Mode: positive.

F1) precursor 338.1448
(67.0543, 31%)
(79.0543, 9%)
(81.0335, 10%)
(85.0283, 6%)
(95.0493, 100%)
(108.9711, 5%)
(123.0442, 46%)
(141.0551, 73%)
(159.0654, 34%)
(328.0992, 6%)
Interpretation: Main product ions: 141.0551 C7H9O3+, 123.0442 C7H7O2+, 95.0493 C6H7O+. Ion C13H24NO9+, likely [M+NH4]+ of C13H20O9; structure open. Observed at 2.0 min.

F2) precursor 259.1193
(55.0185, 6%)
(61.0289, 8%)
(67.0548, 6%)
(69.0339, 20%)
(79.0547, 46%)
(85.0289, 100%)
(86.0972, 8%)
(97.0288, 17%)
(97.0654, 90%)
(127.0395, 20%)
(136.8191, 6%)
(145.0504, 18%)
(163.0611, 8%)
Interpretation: Peaks explained: 97.0654 C6H9O+, 85.0289 C4H5O2+, 79.0547 C6H7+, 69.0339 C4H5O+. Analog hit: 4,4-dimethyl-3-[(2S,3R,4S,5S,6R)-3,4,5-trihydroxy-6-(hydroxymethyl)oxan-2-yl]oxyoxolan-2-one | CC1(C)COC(=O)C1OC1OC(CO)C(O)C(O)C1O | [M+H]+ | delta -34.0055 | -H2O2. 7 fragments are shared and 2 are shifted. Formula C12H18O6, [M+H]+. The scaffold is a hypothesis. Observed at 2.9 min.

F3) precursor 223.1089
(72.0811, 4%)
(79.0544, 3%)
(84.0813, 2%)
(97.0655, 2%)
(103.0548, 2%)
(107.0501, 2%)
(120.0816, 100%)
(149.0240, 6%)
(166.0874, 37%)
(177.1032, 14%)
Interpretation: Fragment formulas: 177.1032 C10H13N2O+, 166.0874 C9H12NO2+, 120.0816 C8H10N+. Composition C11H15N2O3+; not identified further. Class: Carboxylic acids and derivatives. Observed at 3.1 min.

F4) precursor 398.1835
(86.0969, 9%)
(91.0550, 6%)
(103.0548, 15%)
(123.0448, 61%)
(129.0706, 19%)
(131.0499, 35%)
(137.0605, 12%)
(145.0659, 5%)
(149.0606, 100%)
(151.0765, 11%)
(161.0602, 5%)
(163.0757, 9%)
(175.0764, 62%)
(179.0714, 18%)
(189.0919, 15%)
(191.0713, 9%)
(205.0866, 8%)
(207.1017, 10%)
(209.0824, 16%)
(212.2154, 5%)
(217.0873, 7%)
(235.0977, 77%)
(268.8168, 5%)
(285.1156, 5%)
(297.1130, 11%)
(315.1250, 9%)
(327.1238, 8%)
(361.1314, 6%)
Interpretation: Fragment formulas: 235.0977 C13H15O4+, 175.0764 C11H11O2+, 149.0606 C9H9O2+, 123.0448 C7H7O2+. Ion C19H28NO8+, likely [M+NH4]+ of C19H24O8; structure open. Observed at 3.4 min.

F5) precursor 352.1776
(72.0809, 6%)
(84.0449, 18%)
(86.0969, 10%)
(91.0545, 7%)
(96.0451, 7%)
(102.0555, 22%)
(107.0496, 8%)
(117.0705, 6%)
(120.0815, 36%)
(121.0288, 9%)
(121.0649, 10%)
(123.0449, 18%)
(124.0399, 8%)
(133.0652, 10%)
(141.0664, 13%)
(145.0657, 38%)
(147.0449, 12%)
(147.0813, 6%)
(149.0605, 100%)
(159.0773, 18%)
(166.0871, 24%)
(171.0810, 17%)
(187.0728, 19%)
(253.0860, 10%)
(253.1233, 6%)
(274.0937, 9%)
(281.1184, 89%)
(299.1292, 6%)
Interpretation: Peaks explained: 281.1184 C18H17O3+, 149.0605 C9H9O2+. Composition C18H26NO6+; not identified further. Observed at 3.4 min.

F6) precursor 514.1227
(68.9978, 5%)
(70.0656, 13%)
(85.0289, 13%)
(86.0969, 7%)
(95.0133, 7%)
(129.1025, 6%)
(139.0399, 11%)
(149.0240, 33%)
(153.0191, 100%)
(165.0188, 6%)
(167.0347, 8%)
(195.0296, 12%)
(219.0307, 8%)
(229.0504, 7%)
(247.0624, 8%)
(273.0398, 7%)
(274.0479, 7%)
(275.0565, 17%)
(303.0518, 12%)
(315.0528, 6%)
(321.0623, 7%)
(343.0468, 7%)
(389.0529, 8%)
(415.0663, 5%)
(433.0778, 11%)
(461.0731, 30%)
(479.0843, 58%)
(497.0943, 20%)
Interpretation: Main product ions: 479.0843 C21H19O13+, 153.0191 C7H5O4+. Composition C21H24NO14+; not identified further. Observed at 3.5 min.

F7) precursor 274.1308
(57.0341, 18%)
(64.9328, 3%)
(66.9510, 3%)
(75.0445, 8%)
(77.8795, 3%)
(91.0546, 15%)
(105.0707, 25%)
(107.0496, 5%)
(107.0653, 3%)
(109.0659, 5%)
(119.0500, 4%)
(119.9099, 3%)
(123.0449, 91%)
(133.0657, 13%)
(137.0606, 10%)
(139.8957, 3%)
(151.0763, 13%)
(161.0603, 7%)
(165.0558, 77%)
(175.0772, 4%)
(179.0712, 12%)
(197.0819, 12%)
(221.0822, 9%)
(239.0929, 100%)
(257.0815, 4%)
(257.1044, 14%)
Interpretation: Fragments: 239.0929 C12H15O5+, 165.0558 C9H9O3+, 123.0449 C7H7O2+, 105.0707 C8H9+, 91.0546 C7H7+, 57.0341 C3H5O+. Ion C12H20NO6+, likely [M+NH4]+ of C12H16O6; structure open. Observed at 3.6 min.

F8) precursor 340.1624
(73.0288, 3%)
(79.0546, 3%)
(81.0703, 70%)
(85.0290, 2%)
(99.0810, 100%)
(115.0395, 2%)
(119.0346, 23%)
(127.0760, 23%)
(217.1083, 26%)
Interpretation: Fragments: 99.0810 C6H11O+, 81.0703 C6H9+. Ion C13H26NO9+, likely [M+NH4]+ of C13H22O9; structure open. Observed at 3.9 min.

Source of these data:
Species: Mus musculus
Mass spectrometer: Q Exactive
Data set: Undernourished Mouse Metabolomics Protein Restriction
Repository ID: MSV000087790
